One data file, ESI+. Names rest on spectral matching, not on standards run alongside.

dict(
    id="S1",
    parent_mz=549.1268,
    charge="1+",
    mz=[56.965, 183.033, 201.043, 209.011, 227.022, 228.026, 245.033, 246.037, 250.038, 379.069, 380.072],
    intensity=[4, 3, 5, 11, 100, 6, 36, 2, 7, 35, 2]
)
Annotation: Unknown. Retention 157 s.

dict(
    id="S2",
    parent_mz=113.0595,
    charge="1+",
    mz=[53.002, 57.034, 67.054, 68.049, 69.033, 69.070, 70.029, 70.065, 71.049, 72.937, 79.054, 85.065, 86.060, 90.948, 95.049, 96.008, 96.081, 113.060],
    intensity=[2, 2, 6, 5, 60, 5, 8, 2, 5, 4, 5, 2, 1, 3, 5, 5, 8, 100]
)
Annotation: Composition C6H9O2+; not identified further. (p = 1.00). Retention 161 s.
Possible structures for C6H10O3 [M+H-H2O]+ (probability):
(Hydroxyethyl)methacrylate, C=C(C)C(=O)OCCO: 0.38
not listed: 0.62
Peak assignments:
113.060 = C6H9O2+ precursor
95.049 = C6H7O+
71.049 = C4H7O+
69.070 = C5H9+
69.033 = C4H5O+
67.054 = C5H7+

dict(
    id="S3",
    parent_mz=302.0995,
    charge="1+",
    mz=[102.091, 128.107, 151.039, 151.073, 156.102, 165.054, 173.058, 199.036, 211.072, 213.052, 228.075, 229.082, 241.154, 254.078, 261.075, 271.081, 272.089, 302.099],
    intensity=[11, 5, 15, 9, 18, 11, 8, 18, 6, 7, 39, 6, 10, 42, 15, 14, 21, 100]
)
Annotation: C14H17NNaO5+; most likely C14H17NO5 as [M+Na]+. No structure assigned. (p = 0.94). Retention 159 s.
Possible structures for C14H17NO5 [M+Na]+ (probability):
C=C1C(O)C2(C(=O)N1OC)C(=CCC)C=CC(=O)C2O: 0.24
CCC=C1C=CC(=O)C(O)C12C(=O)N(OC)C1(C)OC21: 0.08
C=C1C2OC3(O)CC4OC3C2(C(=O)N1OC)C4C=CC: 0.03
not listed: 0.65
Peak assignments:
302.099 = C14H17NNaO5+ precursor
272.089 = C13H15NNaO4+
271.081 = C13H14NNaO4+•
261.075 = C14H13O5+
254.078 = C13H13NNaO3+
228.075 = C12H13NaO3+•
213.052 = C11H10NaO3+
211.072 = C12H12NaO2+
199.036 = C10H8NaO3+
173.058 = C9H10NaO2+
165.054 = C9H9O3+
156.102 = C8H14NO2+
151.073 = C7H12NaO2+
151.039 = C8H7O3+
128.107 = C7H14NO+
102.091 = C5H12NO+

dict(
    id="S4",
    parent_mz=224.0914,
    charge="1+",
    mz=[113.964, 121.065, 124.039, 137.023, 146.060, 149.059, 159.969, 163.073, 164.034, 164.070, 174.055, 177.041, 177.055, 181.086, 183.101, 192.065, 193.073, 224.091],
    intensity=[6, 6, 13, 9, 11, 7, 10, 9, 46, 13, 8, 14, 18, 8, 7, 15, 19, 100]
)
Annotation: Composition C11H14NO4+; not identified further. (p = 0.98). Retention 154 s.
Peak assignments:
224.091 = C11H14NO4+ precursor
193.073 = C10H11NO3+•
192.065 = C10H10NO3+
181.086 = C10H13O3+
177.055 = C10H9O3+
177.041 = C9H7NO3+•
174.055 = C10H8NO2+
164.070 = C9H10NO2+
164.034 = C8H6NO3+
149.059 = C9H9O2+
146.060 = C9H8NO+
137.023 = C7H5O3+
124.039 = C6H6NO2+
121.065 = C8H9O+

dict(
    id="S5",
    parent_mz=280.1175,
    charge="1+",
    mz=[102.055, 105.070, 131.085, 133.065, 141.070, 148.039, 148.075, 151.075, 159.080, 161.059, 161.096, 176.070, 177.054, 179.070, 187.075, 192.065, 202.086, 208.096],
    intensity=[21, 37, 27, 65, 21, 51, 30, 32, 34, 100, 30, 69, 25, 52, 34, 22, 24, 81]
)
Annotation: Composition C14H18NO5+; not identified further. (p = 0.99). Retention 155 s.
Peak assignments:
208.096 = C11H14NO3+
202.086 = C12H12NO2+
192.065 = C10H10NO3+
187.075 = C12H11O2+
179.070 = C10H11O3+
177.054 = C10H9O3+
176.070 = C10H10NO2+
161.096 = C11H13O+
161.059 = C10H9O2+
159.080 = C11H11O+
151.075 = C9H11O2+
148.075 = C9H10NO+
148.039 = C8H6NO2+
141.070 = C11H9+
133.065 = C9H9O+
131.085 = C10H11+
105.070 = C8H9+
102.055 = C4H8NO2+

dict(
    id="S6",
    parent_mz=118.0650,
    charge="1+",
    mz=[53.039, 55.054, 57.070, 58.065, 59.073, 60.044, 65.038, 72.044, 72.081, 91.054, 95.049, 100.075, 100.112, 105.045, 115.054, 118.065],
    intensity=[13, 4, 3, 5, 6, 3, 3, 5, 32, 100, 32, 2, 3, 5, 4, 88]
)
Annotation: Composition C8H8N+; not identified further. (p = 1.00). Retention 156 s.
Peak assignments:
118.065 = C8H8N+ precursor
91.054 = C7H7+
53.039 = C4H5+

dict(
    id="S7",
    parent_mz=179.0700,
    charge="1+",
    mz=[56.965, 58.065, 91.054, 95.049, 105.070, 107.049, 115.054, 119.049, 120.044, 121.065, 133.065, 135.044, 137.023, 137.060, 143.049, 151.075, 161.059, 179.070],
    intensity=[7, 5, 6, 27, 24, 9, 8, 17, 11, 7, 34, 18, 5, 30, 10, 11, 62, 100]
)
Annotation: Composition C10H11O3+; not identified further. (p = 1.00). Retention 158 s.
Peak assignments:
179.070 = C10H11O3+ precursor
161.059 = C10H9O2+
151.075 = C9H11O2+
143.049 = C10H7O+
137.060 = C8H9O2+
137.023 = C7H5O3+
135.044 = C8H7O2+
133.065 = C9H9O+
121.065 = C8H9O+
119.049 = C8H7O+
115.054 = C9H7+
107.049 = C7H7O+
105.070 = C8H9+
95.049 = C6H7O+
91.054 = C7H7+

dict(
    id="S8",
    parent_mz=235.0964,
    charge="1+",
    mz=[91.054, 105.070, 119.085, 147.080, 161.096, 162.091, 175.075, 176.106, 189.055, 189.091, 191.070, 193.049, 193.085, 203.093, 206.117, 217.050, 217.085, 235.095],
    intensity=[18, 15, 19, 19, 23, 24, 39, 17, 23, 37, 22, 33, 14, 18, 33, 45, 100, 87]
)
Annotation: Composition C13H15O4+; not identified further. (p = 0.99). Retention 151 s.
Peak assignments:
235.095 = C13H15O4+ precursor
217.085 = C13H13O3+
193.085 = C11H13O3+
193.049 = C10H9O4+
191.070 = C11H11O3+
189.091 = C12H13O2+
189.055 = C11H9O3+
175.075 = C11H11O2+
161.096 = C11H13O+
147.080 = C10H11O+
119.085 = C9H11+
105.070 = C8H9+
91.054 = C7H7+

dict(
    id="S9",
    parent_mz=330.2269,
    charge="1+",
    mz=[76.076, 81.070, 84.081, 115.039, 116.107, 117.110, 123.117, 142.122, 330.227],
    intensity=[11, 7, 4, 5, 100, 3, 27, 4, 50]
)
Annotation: C17H32NO5+; most likely C17H31NO5 as [M+H]+. No structure assigned. Likely class: Fatty Acyls. (p = 0.97). Retention 164 s.
Possible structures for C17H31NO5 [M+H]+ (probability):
COCCN1C(C)(C)CC(OC(=O)CCCC(=O)O)CC1(C)C (in silico): 0.09
COCCN1C(C)(C)CC(OC(=O)CCC(=O)OC)CC1(C)C (in silico): 0.06
not listed: 0.85
Peak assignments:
330.227 = C17H32NO5+ precursor
123.117 = C9H15+
116.107 = C6H14NO+
115.039 = C5H7O3+
84.081 = C5H10N+
81.070 = C6H9+
76.076 = C3H10NO+

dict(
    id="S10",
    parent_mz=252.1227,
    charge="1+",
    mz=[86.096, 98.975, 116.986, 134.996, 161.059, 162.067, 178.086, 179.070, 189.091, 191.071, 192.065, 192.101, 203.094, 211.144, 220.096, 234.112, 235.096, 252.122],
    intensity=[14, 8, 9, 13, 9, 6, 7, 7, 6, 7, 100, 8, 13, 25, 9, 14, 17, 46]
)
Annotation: Best ion formula, uncertain: C13H18NO4+. (p = 0.78). Retention 159 s.
Peak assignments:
252.122 = C13H18NO4+ precursor
235.096 = C13H15O4+
234.112 = C13H16NO3+
220.096 = C12H14NO3+
203.094 = C12H13NO2+•
192.101 = C11H14NO2+
192.065 = C10H10NO3+
191.071 = C11H11O3+
189.091 = C12H13O2+
179.070 = C10H11O3+
178.086 = C10H12NO2+
161.059 = C10H9O2+
86.096 = C5H12N+

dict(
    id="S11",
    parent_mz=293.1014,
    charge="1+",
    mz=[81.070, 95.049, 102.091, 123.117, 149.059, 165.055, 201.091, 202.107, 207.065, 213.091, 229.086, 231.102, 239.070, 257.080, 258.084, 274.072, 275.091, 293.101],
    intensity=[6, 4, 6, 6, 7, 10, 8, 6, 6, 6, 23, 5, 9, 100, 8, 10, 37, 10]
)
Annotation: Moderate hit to Altenuene, COc1cc(O)c2c(c1)C1=CC(O)C(O)CC1(C)OC2=O; C15H16O6 as [M+H]+. The formula is firmer than the structure. Retention 161 s.
Peak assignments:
293.101 = C15H17O6+ precursor
275.091 = C15H15O5+
257.080 = C15H13O4+
239.070 = C15H11O3+
231.102 = C14H15O3+
229.086 = C14H13O3+
213.091 = C14H13O2+
201.091 = C13H13O2+

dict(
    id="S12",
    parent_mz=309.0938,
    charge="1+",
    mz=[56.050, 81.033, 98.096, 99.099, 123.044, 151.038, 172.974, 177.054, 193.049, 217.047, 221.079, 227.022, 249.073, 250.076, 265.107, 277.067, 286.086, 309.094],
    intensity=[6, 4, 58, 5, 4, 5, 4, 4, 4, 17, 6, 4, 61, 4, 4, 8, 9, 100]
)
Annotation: C13H18NaO7+; most likely C13H18O7 as [M+Na]+. No structure assigned. (p = 0.91). Retention 160 s.
Peak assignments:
309.094 = C13H18NaO7+ precursor
277.067 = C12H14NaO6+
249.073 = C11H14NaO5+
221.079 = C10H14NaO4+
217.047 = C10H10NaO4+
193.049 = C10H9O4+
177.054 = C10H9O3+
151.038 = C8H7O3+
123.044 = C7H7O2+
81.033 = C5H5O+

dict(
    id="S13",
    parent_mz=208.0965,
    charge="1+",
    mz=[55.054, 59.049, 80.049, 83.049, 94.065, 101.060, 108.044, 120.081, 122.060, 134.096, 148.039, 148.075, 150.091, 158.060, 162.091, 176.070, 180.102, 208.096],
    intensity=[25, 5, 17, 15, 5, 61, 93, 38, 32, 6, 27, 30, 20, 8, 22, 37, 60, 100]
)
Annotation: Composition C11H14NO3+; not identified further. (p = 0.99). Retention 163 s.
Peak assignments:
208.096 = C11H14NO3+ precursor
180.102 = C10H14NO2+
176.070 = C10H10NO2+
162.091 = C10H12NO+
158.060 = C10H8NO+
150.091 = C9H12NO+
148.075 = C9H10NO+
148.039 = C8H6NO2+
134.096 = C9H12N+
122.060 = C7H8NO+
120.081 = C8H10N+
108.044 = C6H6NO+
101.060 = C5H9O2+
94.065 = C6H8N+
83.049 = C5H7O+
80.049 = C5H6N+
59.049 = C3H7O+
55.054 = C4H7+

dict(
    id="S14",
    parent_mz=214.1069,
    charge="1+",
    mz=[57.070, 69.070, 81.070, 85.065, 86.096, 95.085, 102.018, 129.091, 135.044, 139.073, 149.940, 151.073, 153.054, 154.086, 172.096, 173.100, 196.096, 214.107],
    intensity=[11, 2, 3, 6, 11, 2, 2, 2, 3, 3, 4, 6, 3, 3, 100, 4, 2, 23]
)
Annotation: Composition C10H16NO4+; not identified further. (p = 1.00). Retention 156 s.
Peak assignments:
214.107 = C10H16NO4+ precursor
172.096 = C8H14NO3+
86.096 = C5H12N+
85.065 = C5H9O+
57.070 = C4H9+

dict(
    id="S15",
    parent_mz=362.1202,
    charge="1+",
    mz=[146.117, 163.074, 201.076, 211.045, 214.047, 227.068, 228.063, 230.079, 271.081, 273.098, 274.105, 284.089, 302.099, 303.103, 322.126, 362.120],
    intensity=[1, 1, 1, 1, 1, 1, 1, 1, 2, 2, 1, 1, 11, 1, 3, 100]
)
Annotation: C16H21NNaO7+; most likely C16H21NO7 as [M+Na]+. No structure assigned. Another ion of the same compound would help confirm this. (p = 0.91). Retention 154 s.
Peak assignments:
362.120 = C16H21NNaO7+ precursor
302.099 = C14H17NNaO5+
284.089 = C14H15NNaO4+
274.105 = C13H17NNaO4+
273.098 = C13H16NNaO4+•
271.081 = C12H15O7+
230.079 = C11H13NNaO3+
228.063 = C11H11NNaO3+
227.068 = C12H12NaO3+
214.047 = C10H9NNaO3+
201.076 = C9H13O5+
163.074 = C10H11O2+
146.117 = C7H16NO2+

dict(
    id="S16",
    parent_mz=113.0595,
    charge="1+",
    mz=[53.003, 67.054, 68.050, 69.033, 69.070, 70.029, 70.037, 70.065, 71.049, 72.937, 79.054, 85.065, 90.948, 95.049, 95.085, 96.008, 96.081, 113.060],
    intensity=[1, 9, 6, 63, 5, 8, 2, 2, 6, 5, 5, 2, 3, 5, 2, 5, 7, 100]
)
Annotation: Composition C6H9O2+; not identified further. (p = 1.00). Retention 150 s.
Possible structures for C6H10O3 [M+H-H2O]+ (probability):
(Hydroxyethyl)methacrylate, C=C(C)C(=O)OCCO: 0.14
not listed: 0.86
Peak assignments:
113.060 = C6H9O2+ precursor
95.049 = C6H7O+
71.049 = C4H7O+
69.070 = C5H9+
69.033 = C4H5O+
67.054 = C5H7+

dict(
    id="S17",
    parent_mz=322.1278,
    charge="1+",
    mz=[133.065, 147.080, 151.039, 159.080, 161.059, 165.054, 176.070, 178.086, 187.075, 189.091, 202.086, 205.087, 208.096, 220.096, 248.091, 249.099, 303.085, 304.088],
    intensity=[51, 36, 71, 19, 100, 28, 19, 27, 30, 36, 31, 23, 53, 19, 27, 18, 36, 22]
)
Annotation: Composition C16H20NO6+; not identified further. (p = 0.99). Retention 160 s.
Peak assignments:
249.099 = C13H15NO4+•
248.091 = C13H14NO4+
220.096 = C12H14NO3+
208.096 = C11H14NO3+
202.086 = C12H12NO2+
189.091 = C12H13O2+
187.075 = C12H11O2+
178.086 = C10H12NO2+
176.070 = C10H10NO2+
165.054 = C9H9O3+
161.059 = C10H9O2+
159.080 = C11H11O+
151.039 = C8H7O3+
147.080 = C10H11O+
133.065 = C9H9O+

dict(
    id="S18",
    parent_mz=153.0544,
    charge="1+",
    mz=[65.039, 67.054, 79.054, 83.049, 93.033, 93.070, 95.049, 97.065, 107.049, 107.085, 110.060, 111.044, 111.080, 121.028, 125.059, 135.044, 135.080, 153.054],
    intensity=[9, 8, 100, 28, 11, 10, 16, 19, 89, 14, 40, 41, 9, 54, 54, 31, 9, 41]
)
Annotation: Composition C8H9O3+; not identified further. (p = 1.00). Retention 157 s.
Peak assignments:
153.054 = C8H9O3+ precursor
135.044 = C8H7O2+
125.059 = C7H9O2+
121.028 = C7H5O2+
111.044 = C6H7O2+
107.049 = C7H7O+
97.065 = C6H9O+
95.049 = C6H7O+
93.033 = C6H5O+
83.049 = C5H7O+
79.054 = C6H7+
67.054 = C5H7+
65.039 = C5H5+

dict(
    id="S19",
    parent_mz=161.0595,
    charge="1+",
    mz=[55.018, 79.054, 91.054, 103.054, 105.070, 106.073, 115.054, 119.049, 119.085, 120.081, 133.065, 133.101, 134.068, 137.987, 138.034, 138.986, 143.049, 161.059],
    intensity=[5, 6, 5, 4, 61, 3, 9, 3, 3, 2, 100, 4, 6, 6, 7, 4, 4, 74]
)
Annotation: Composition C10H9O2+; not identified further. (p = 1.00). Retention 159 s.
Peak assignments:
161.059 = C10H9O2+ precursor
133.065 = C9H9O+
115.054 = C9H7+
105.070 = C8H9+
103.054 = C8H7+
91.054 = C7H7+
79.054 = C6H7+
55.018 = C3H3O+

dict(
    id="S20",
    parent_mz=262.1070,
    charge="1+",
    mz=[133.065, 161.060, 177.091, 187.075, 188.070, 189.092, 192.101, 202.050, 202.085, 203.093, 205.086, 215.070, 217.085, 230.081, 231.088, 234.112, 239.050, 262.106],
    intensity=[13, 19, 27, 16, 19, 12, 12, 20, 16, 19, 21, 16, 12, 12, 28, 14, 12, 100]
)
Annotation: Best formula C14H15NO4 as [M+H]+; not identified further. Retention 150 s.
Peak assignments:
262.106 = C14H16NO4+ precursor
234.112 = C13H16NO3+
231.088 = C13H13NO3+•
230.081 = C13H12NO3+
217.085 = C13H13O3+
215.070 = C13H11O3+
205.086 = C12H13O3+
203.093 = C12H13NO2+•
202.085 = C12H12NO2+
202.050 = C11H8NO3+
192.101 = C11H14NO2+
188.070 = C11H10NO2+
187.075 = C12H11O2+
177.091 = C11H13O2+
161.060 = C10H9O2+
133.065 = C9H9O+

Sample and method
Species: Alternaria
Mass spectrometer: Q Exactive
Study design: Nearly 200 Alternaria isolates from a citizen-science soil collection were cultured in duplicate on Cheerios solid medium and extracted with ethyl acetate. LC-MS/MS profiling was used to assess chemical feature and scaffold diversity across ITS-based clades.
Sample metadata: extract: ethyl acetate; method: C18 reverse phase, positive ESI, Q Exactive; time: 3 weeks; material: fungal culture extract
Project: Chemical and Genetic Fungal Diversity
